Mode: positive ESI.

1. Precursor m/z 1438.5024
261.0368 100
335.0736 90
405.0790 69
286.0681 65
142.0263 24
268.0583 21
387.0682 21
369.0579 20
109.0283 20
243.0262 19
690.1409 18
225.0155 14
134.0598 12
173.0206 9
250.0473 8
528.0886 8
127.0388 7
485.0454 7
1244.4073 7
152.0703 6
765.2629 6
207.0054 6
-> No confident match or formula. Retention time: 6.7 min.

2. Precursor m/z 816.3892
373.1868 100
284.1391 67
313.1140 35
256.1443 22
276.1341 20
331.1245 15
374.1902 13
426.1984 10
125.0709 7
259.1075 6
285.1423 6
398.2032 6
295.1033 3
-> No confident match or formula. Retention time: 3.3 min.

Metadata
Species: Streptomyces sp.
MS platform: Q Exactive
Preparation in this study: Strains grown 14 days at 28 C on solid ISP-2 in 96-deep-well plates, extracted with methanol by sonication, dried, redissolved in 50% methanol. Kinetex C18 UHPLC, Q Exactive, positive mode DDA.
Run details: time: 14 days; medium: ISP-2 agar; method: C18 reversed phase, positive mode DDA, Q Exactive; material: culture extract; extract: methanol
Title: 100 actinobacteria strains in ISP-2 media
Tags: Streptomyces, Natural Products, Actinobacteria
